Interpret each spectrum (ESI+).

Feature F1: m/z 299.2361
299.2358 100 C21H31O+ precursor
281.2263 47 C21H29+ loss of H2O
85.0649 25 C5H9O+
159.1169 22 C12H15+
109.1011 11 C8H13+
189.1270 11 C13H17O+
187.1481 10 C14H19+
133.1012 10 C10H13+
199.1482 9 C15H19+
145.1009 8 C11H13+
173.1326 8 C13H17+
81.0701 8 C6H9+
131.0853 8 C10H11+
135.1169 8 C10H15+
147.1166 7 C11H15+
211.1491 7 C16H19+ loss of C5H12O
217.1583 7 C15H21O+ loss of C6H10
119.0857 7 C9H11+
95.0857 6 C7H11+
185.1327 6 C14H17+
215.1801 5 C16H23+ loss of C5H8O
105.0695 5 C8H9+
107.9498 5
225.1642 5 C17H21+ loss of C4H10O
171.1170 5 C13H15+
83.0857 5 C6H11+
ID: Composition C21H31O+; not identified further. RT 4.9 min.

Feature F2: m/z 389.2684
389.2693 100 C24H37O4+ precursor
193.1223 50 C12H17O2+
147.1169 41 C11H15+
353.2477 32 C24H33O2+ loss of 2 H2O
107.0857 18 C8H11+
95.0857 10 C7H11+
335.2375 10 C24H31O+ loss of 3 H2O
119.0857 10 C9H11+
133.1011 10 C10H13+
371.2582 9 C24H35O3+ loss of H2O
135.1163 9 C10H15+
105.0699 8 C8H9+
165.1280 8 C11H17O+
145.1015 7 C11H13+
157.1015 7 C12H13+
182.1249 6
357.0574 6
171.1173 6 C13H15+
159.1164 6 C12H15+
161.1327 5 C12H17+
121.1007 5 C9H13+
81.0702 5 C6H9+
175.1116 5 C12H15O+
213.1652 5
123.0799 5 C8H11O+
83.0924 5
299.3196 5
69.0700 4 C5H9+
ID: Composition C24H37O4+; not identified further. RT 4.9 min.

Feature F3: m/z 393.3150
393.3156 100 C28H41O+ precursor
187.1482 74 C14H19+
173.1324 68 C13H17+
119.0853 67 C9H11+
145.1012 54 C11H13+
159.1172 52 C12H15+
95.0854 49 C7H11+
81.0701 39 C6H9+
147.1167 36 C11H15+
201.1635 36 C15H21+
189.1639 33 C14H21+
107.0856 33 C8H11+
163.1482 33 C12H19+
109.1013 31 C8H13+
121.1013 28 C9H13+
185.1324 24 C14H17+
161.1326 23 C12H17+
105.0698 23 C8H9+
199.1481 23 C15H19+
149.1328 22 C11H17+
133.1011 21 C10H13+
175.1481 21 C13H19+
191.1434 19 C13H19O+
135.1170 12 C10H15+
93.0700 12 C7H9+
123.0805 12 C8H11O+
183.1173 11 C14H15+
161.0960 11 C11H13O+
ID: Composition C28H41O+; not identified further. RT 5.0 min.

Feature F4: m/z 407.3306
407.3330 100 C29H43O+ precursor
107.0492 78 C7H7O+
123.0437 48
95.0856 44 C7H11+
145.1014 41 C11H13+
119.0856 40 C9H11+
187.1480 37 C14H19+
201.1638 31 C15H21+
165.0551 30
161.1327 30 C12H17+
121.1014 29 C9H13+
81.0701 28 C6H9+
173.1325 28 C13H17+
133.1013 17 C10H13+
159.1170 17 C12H15+
131.0855 15 C10H11+
93.0701 15 C7H9+
109.1014 14 C8H13+
163.1482 14 C12H19+
107.0856 13 C8H11+
213.1649 13
147.1174 13 C11H15+
199.1481 12 C15H19+
157.1015 12 C12H13+
175.1475 12 C13H19+
149.1322 11 C11H17+
389.3219 10
135.1173 10 C10H15+
ID: Composition C29H43O+; not identified further. RT 5.0 min.

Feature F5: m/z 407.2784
353.2475 100 C24H33O2+ loss of 3 H2O
95.0855 77 C7H11+
335.2362 53 C24H31O+ loss of H8O4
81.0701 43 C6H9+
407.2796 43 C24H39O5+ precursor
93.0699 39 C7H9+
343.2625 38 C23H35O2+ loss of CH2O2 + H2O
147.1169 34 C11H15+
107.0857 33 C8H11+
121.1012 31 C9H13+
145.1011 31 C11H13+
159.1170 30 C12H15+
133.1008 30 C10H13+
201.1637 29 C15H21+
199.1476 29 C15H19+
213.1642 29 C16H21+
119.0855 28 C9H11+
109.1012 27 C8H13+
173.1325 26 C13H17+
371.2569 25 C24H35O3+ loss of 2 H2O
187.1487 23 C14H19+
135.1170 23 C10H15+
161.1325 23 C12H17+
105.0699 20 C8H9+
157.1015 19 C12H13+
131.0854 19 C10H11+
149.1323 19 C11H17+
307.2417 18 C23H31+
ID: Likely formula C24H38O5 ([M+H]+, ion C24H39O5+). RT 5.0 min.
Structure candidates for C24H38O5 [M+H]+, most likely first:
  14% CC(CCC(=O)O)C1CCC2C3C(=O)C(O)C4CC(O)CCC4(C)C3CCC12C
  6% 3alpha,12beta-Dihydroxy-11-oxo-5beta-cholan-24-oic Acid, CC(CCC(=O)O)C1CCC2C3CCC4CC(O)CCC4(C)C3C(=O)C(O)C12C
  4% 7-Ketodeoxycholic acid, CC(CCC(=O)O)C1CCC2C3C(=O)CC4CC(O)CCC4(C)C3CC(O)C12C
  4% CC(CCC(=O)O)C1CCC2C3CCC4CC(O)CCC4(C)C3CC(=O)OC12C
  72% not listed

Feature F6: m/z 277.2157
277.2158 100 C18H29O2+ precursor
121.1012 86 C9H13+
135.1167 50 C10H15+
93.0700 39 C7H9+
79.0545 24 C6H7+
81.0701 24 C6H9+
67.0546 23 C5H7+
107.0855 22 C8H11+
231.1379 21
259.1331 19
95.0855 17 C7H11+
149.1324 10 C11H17+
165.0908 10 C10H13O2+
259.2052 8 C18H27O+ loss of H2O
213.1643 7 C16H21+ loss of C2H8O2
109.1012 6 C8H13+
133.1012 5 C10H13+
235.1717 5
171.1174 5
119.0852 5 C9H11+
91.0542 5 C7H7+
137.0601 5 C8H9O2+
147.1162 5 C11H15+
83.0859 5 C6H11+
109.0653 4 C7H9O+
145.1008 4 C11H13+
141.8500 4
105.0694 4 C8H9+
ID: Composition C18H29O2+; not identified further. RT 5.0 min.

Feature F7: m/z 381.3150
381.3157 100 C27H41O+ precursor
145.1011 22 C11H13+
363.3029 19
109.1011 18 C8H13+
105.0702 16 C8H9+
81.0700 10 C6H9+
159.1171 10 C12H15+
107.0856 9 C8H11+
95.0854 9 C7H11+
253.1959 9 C19H25+
161.1317 9 C12H17+
147.1168 9 C11H15+
119.0858 7 C9H11+
121.1015 6 C9H13+
255.2113 6 C19H27+
133.1013 6 C10H13+
187.1479 6 C14H19+
213.1639 6 C16H21+
199.1478 6 C15H19+
173.1320 6 C13H17+
93.0696 5 C7H9+
171.1164 5 C13H15+
123.1167 5 C9H15+
215.1783 5
67.0544 5 C5H7+
227.1379 4
241.1943 4 C18H25+
249.8532 4
ID: Composition C27H41O+; not identified further. Likely class: Steroids and steroid derivatives. RT 5.1 min.

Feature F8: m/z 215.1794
215.1796 100 C16H23+ precursor
133.1012 18 C10H13+ loss of C6H10
159.1169 17 C12H15+ loss of C4H8
119.0855 15 C9H11+ loss of C7H12
145.1011 13 C11H13+ loss of C5H10
121.1012 12 C9H13+ loss of C7H10
105.0700 11 C8H9+
173.1324 10 C13H17+ loss of C3H6
107.0854 10 C8H11+
95.0855 8 C7H11+
81.0700 8 C6H9+
151.9377 6
93.0701 6 C7H9+
187.1482 5 C14H19+ loss of C2H4
131.0853 4 C10H11+ loss of C6H12
147.1168 4 C11H15+ loss of C5H8
135.1166 4 C10H15+ loss of C6H8
83.0856 4 C6H11+
91.0541 4 C7H7+
133.9272 3
109.1011 3 C8H13+
79.0545 1 C6H7+
67.0545 1 C5H7+
150.9418 1
197.1329 1
117.0694 1 C9H9+ loss of C7H14
55.0547 1 C4H7+
146.1045 1
ID: Composition C16H23+; not identified further. RT 5.1 min.

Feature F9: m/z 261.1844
261.1847 100 C17H25O2+ precursor
119.0856 73 C9H11+
161.1325 59 C12H17+
147.1168 35 C11H15+
101.0598 32 C5H9O2+
133.1012 31 C10H13+
201.1635 31 C15H21+ loss of C2H4O2
95.0856 26 C7H11+
105.0698 25 C8H9+
243.1745 25 C17H23O+ loss of H2O
81.0700 19 C6H9+
55.0547 19 C4H7+
145.1015 17 C11H13+
225.1635 17 C17H21+ loss of 2 H2O
169.1013 14
107.0852 13 C8H11+
121.1010 13 C9H13+
160.1245 11 C12H16+•
93.0699 11 C7H9+
91.0543 11 C7H7+
159.1168 10 C12H15+
183.1170 10 C14H15+ loss of C3H10O2
109.1010 9 C8H13+
199.1480 9 C15H19+ loss of C2H6O2
215.1436 8 C15H19O+ loss of C2H6O
197.1328 8 C15H17+ loss of C2H8O2
131.0853 8 C10H11+
69.0703 7 C5H9+
ID: Composition C17H25O2+; not identified further. RT 5.1 min.

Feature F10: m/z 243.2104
243.2106 100 C18H27+ precursor
147.1168 21 C11H15+ loss of C7H12
95.0855 18 C7H11+
135.1168 16 C10H15+
187.1481 16 C14H19+ loss of C4H8
81.0700 13 C6H9+
149.1326 12 C11H17+ loss of C7H10
133.1011 11 C10H13+
107.0855 11 C8H11+
173.1324 11 C13H17+ loss of C5H10
109.1012 11 C8H13+
161.1326 10 C12H17+ loss of C6H10
169.1009 8
105.0698 8 C8H9+
119.0856 8 C9H11+
121.1010 8 C9H13+
159.1166 7 C12H15+ loss of C6H12
201.1635 7 C15H21+ loss of C3H6
93.0698 7 C7H9+
145.1012 6 C11H13+ loss of C7H14
225.1641 5
215.1798 4 C16H23+ loss of C2H4
67.0545 3 C5H7+
183.1176 3
91.0543 3 C7H7+
131.0856 3 C10H11+
175.1481 3 C13H19+ loss of C5H8
163.1481 3 C12H19+ loss of C6H8
ID: Composition C18H27+; not identified further. RT 5.1 min.

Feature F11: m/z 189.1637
189.1637 100 C14H21+ precursor
95.0855 27 C7H11+ loss of C7H10
133.1012 25 C10H13+ loss of C4H8
107.0855 24 C8H11+ loss of C6H10
81.0700 16 C6H9+
147.1168 14 C11H15+ loss of C3H6
93.0699 13 C7H9+ loss of C7H12
119.0856 11 C9H11+ loss of C5H10
105.0699 9 C8H9+ loss of C6H12
161.1325 9 C12H17+ loss of C2H4
109.1012 8 C8H13+ loss of C6H8
121.1012 6 C9H13+ loss of C5H8
79.0544 5 C6H7+
91.0542 4 C7H7+ loss of C7H14
67.0545 3 C5H7+
145.1012 3 C11H13+ loss of C3H8
171.1171 2
134.1045 2
69.0702 1 C5H9+
143.0855 1
96.0886 1
108.0888 1
148.1201 1
55.0548 1 C4H7+
83.0857 1
187.1481 1
146.1049 1
156.0932 1
ID: Composition C14H21+; not identified further. RT 5.1 min.

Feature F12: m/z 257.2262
257.2264 100 C19H29+ precursor
147.1168 31 C11H15+
161.1325 26 C12H17+ loss of C7H12
175.1481 24 C13H19+ loss of C6H10
95.0855 23 C7H11+
109.1012 19 C8H13+
135.1168 18 C10H15+
149.1325 16 C11H17+
121.1012 15 C9H13+
81.0700 12 C6H9+
107.0855 10 C8H11+
239.1793 9
93.0699 8 C7H9+
105.0699 8 C8H9+
201.1637 8 C15H21+ loss of C4H8
133.1011 8 C10H13+
67.0546 7 C5H7+
83.0857 5 C6H11+
119.0855 5 C9H11+
145.1012 5 C11H13+
123.1167 5 C9H15+
163.1482 4 C12H19+ loss of C7H10
187.1481 4 C14H19+ loss of C5H10
173.1324 4 C13H17+ loss of C6H12
159.1170 4 C12H15+ loss of C7H14
183.1175 3
215.1799 3 C16H23+ loss of C3H6
79.0545 3 C6H7+
ID: Composition C19H29+; not identified further. RT 5.1 min.
Structure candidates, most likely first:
  14% Androstane-3,17-diol, CC12CCC3C(CCC4CC(O)CCC43C)C1CCC2O as [M+H-2H2O]+
  9% CC12CCCC1C1CC=C3CC(O)CCC3(C)C1CC2 as [M+H-H2O]+
  9% CC12CCCC=C1CCC1C2CCC2(C)C(O)CCC12 as [M+H-H2O]+
  68% not listed

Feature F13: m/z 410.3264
145.1013 100 C11H13+
173.1320 87 C13H17+
147.1164 85 C11H15+
121.1011 54 C9H13+
95.0857 52 C7H11+
81.0701 45 C6H9+
119.0852 41 C9H11+
109.1013 40 C8H13+
123.1168 38 C9H15+
107.0855 37 C8H11+
357.2781 36 C24H37O2+ loss of 2 H2O + NH3
407.1680 36
163.1483 35 C12H19+
161.1323 35 C12H17+
159.1165 35 C12H15+
133.1013 33 C10H13+
183.1172 32 C14H15+
187.1475 31 C14H19+
175.1483 29 C13H19+
105.0695 27 C8H9+
185.1331 24 C14H17+
362.0401 24
201.1643 23 C15H21+
133.0266 22
85.9775 21
106.0727 19
ID: Composition C24H44NO4+; not identified further. RT 5.1 min.

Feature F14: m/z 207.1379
147.1168 100 C11H15+ loss of C2H4O2
119.0855 19 C9H11+ loss of C4H8O2
207.1380 17 C13H19O2+ precursor
105.0699 15 C8H9+
189.1273 14 C13H17O+ loss of H2O
161.1325 12 C12H17+ loss of CH2O2
93.0699 10 C7H9+
107.0855 10 C8H11+
145.1012 10 C11H13+ loss of C2H6O2
133.1011 9 C10H13+ loss of C3H6O2
171.1168 7 C13H15+ loss of 2 H2O
148.1201 7
99.0440 4 C5H7O2+
91.0542 4 C7H7+
55.0547 4 C4H7+
81.0700 4
101.0597 3
147.0809 3
69.0702 3
161.0963 2
143.0853 2
79.0545 2
ID: Composition C13H19O2+; not identified further. RT 5.1 min.

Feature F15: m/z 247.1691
247.1691 100 C16H23O2+ precursor
187.1481 48 C14H19+ loss of C2H4O2
119.0855 40 C9H11+
105.0699 35 C8H9+
147.1168 34 C11H15+
211.1482 33 C16H19+ loss of 2 H2O
133.1011 29 C10H13+
229.1588 20 C16H21O+ loss of H2O
95.0855 19 C7H11+
81.0700 18 C6H9+
145.1012 17 C11H13+
169.1013 15 C13H13+ loss of C3H10O2
55.0547 13 C4H7+
159.1169 12 C12H15+ loss of C4H8O2
101.0597 12 C5H9O2+
185.1324 12 C14H17+ loss of C2H6O2
107.0856 11 C8H11+
131.0854 10 C10H11+
93.0699 9 C7H9+
99.0441 7 C5H7O2+
121.1011 7 C9H13+
187.1123 6 C13H15O+ loss of C3H8O
91.0542 6 C7H7+
196.1246 6 C15H16+•
183.1168 6 C14H15+ loss of C2H8O2
191.1069 5 C12H15O2+ loss of C4H8
173.0966 5 C12H13O+ loss of C4H10O
83.0493 5 C5H7O+
ID: Composition C16H23O2+; not identified further. RT 5.1 min.

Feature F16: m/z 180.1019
180.1019 100 C10H14NO2+ precursor
138.0913 16 C8H12NO+ loss of C2H2O
120.0808 14 C8H10N+ loss of C2H4O2
121.0886 9 C8H11N+•
162.0914 7 C10H12NO+ loss of H2O
121.1012 7 C9H13+ loss of CHNO2
136.1121 4 C9H14N+ loss of CO2
110.0964 3 C7H12N+ loss of C3H2O2
134.0964 2 C9H12N+ loss of CH2O2
116.9720 2
119.0855 2 C9H11+ loss of CH3NO2
163.1118 1
93.0700 1 C7H9+ loss of C3H5NO2
56.9653 1
139.0948 1
107.0729 1
122.0919 1
135.1041 1
108.0809 1
140.0680 1
135.1155 1
97.9913 1
ID: Composition C10H14NO2+; not identified further. RT 5.1 min.

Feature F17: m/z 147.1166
147.1168 100 C11H15+ precursor
105.0699 62 C8H9+ loss of C3H6
119.0856 46 C9H11+ loss of C2H4
123.9644 43
91.0542 21 C7H7+ loss of C4H8
64.9276 8
105.9538 6
79.0545 4 C6H7+ loss of C5H8
106.0732 4
67.0546 4 C5H7+ loss of C6H8
145.1009 4
81.0702 4 C6H9+ loss of C5H6
93.0700 3 C7H9+ loss of C4H6
55.0547 3 C4H7+ loss of C7H8
120.0891 3
69.0703 2
117.0698 2
124.0148 2
ID: Composition C11H15+; not identified further. RT 5.1 min.

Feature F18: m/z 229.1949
229.1951 100 C17H25+ precursor
173.1322 14 C13H17+ loss of C4H8
133.1012 14 C10H13+ loss of C7H12
211.1477 13
159.1167 13 C12H15+ loss of C5H10
147.1166 12 C11H15+ loss of C6H10
95.0856 10 C7H11+
119.0855 10 C9H11+
135.1168 10 C10H15+ loss of C7H10
121.1014 10 C9H13+
81.0701 9 C6H9+
107.0856 7 C8H11+
187.1479 7 C14H19+ loss of C3H6
105.0701 7 C8H9+
145.1009 5 C11H13+ loss of C6H12
93.0699 5 C7H9+
131.0855 4 C10H11+ loss of C7H14
109.1013 4 C8H13+
169.1014 4
201.1632 3 C15H21+ loss of C2H4
185.1322 2 C14H17+ loss of C3H8
149.1326 2 C11H17+ loss of C6H8
161.1327 2 C12H17+ loss of C5H8
91.0543 2 C7H7+
79.0544 2 C6H7+
183.1174 2
171.1164 2 C13H15+ loss of C4H10
157.1022 1
ID: Composition C17H25+; not identified further. RT 5.2 min.

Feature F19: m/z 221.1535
161.1326 100 C12H17+ loss of C2H4O2
221.1538 50 C14H21O2+ precursor
107.0855 41 C8H11+
203.1432 32 C14H19O+ loss of H2O
81.0700 18 C6H9+
185.1325 18 C14H17+ loss of 2 H2O
119.0856 17 C9H11+
159.1170 17 C12H15+ loss of C2H6O2
105.0699 16 C8H9+
93.0699 16 C7H9+
175.1483 11 C13H19+ loss of CH2O2
133.1012 11 C10H13+ loss of C4H8O2
165.0914 9 C10H13O2+ loss of C4H8
95.0855 9 C7H11+
85.0650 8 C5H9O+
143.0856 8 C11H11+ loss of C3H10O2
156.9695 7
79.0544 7 C6H7+
127.0754 7 C7H11O2+ loss of C7H10
121.1011 6 C9H13+
162.1356 6
175.1117 6 C12H15O+ loss of C2H6O
69.0702 6 C5H9+
161.0963 6 C11H13O+ loss of C3H8O
147.0804 5 C10H11O+ loss of C4H10O
109.0648 5 C7H9O+
147.1167 4 C11H15+ loss of C3H6O2
101.0600 4
ID: Composition C14H21O2+; not identified further. RT 5.2 min.

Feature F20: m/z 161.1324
161.1326 100 C12H17+ precursor
105.0699 51 C8H9+ loss of C4H8
119.0855 47 C9H11+ loss of C3H6
133.1011 30 C10H13+ loss of C2H4
91.0543 17 C7H7+ loss of C5H10
81.0700 16 C6H9+ loss of C6H8
93.0700 14 C7H9+ loss of C5H8
95.0854 7 C7H11+ loss of C5H6
67.0546 7 C5H7+ loss of C7H10
79.0542 6 C6H7+ loss of C6H10
69.0702 4 C5H9+ loss of C7H8
107.0855 4 C8H11+ loss of C4H6
120.0806 2
120.0888 2
119.9571 2
134.1047 2
55.0547 1
106.0732 1
83.0856 1
159.1176 1
ID: Composition C12H17+; not identified further. RT 5.2 min.

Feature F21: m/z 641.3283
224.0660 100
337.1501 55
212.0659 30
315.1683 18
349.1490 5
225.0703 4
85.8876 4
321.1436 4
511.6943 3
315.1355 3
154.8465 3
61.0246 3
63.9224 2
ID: No annotation. RT 5.2 min.

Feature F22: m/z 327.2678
327.2680 100 C23H35O+ precursor
161.1324 55 C12H17+
309.2573 46 C23H33+ loss of H2O
147.1168 27 C11H15+
215.1796 23 C16H23+
201.1638 19 C15H21+
149.1325 15 C11H17+
121.1015 11 C9H13+
107.0854 10 C8H11+
163.1480 9 C12H19+
199.1478 9 C15H19+
105.0698 8 C8H9+
133.1012 8 C10H13+
95.0854 8 C7H11+
119.0854 8 C9H11+
81.0700 8 C6H9+
159.1167 8 C12H15+
175.1483 7 C13H19+
227.1795 7 C17H23+
213.1637 7 C16H21+
310.2605 6
145.1012 6 C11H13+
109.1013 6 C8H13+
93.0699 3 C7H9+
305.1427 3
177.1634 3 C13H21+
123.1165 2 C9H15+
162.1357 2
ID: Composition C23H35O+; not identified further. RT 5.2 min.
Structure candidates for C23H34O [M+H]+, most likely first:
  7% C=C1C=CCC23CCC4C(CCC5CC(O)CCC54C)C2CCC13
  6% C#CC(C)C1CCC2C3CC=C4CC(O)CCC4(C)C3CCC12C
  3% CC1CC(O)CC2CCC3=C4CCC5CCCCC5C4=CCC3C12
  84% not listed

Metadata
Species: Rattus
Instrument: Q Exactive
Study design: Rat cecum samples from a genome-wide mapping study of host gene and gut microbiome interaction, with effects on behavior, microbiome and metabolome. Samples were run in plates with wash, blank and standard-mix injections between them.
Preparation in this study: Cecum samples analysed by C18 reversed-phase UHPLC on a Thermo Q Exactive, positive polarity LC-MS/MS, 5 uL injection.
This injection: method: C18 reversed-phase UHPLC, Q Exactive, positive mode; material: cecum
Title: SEED - Rat Cecum
Accession: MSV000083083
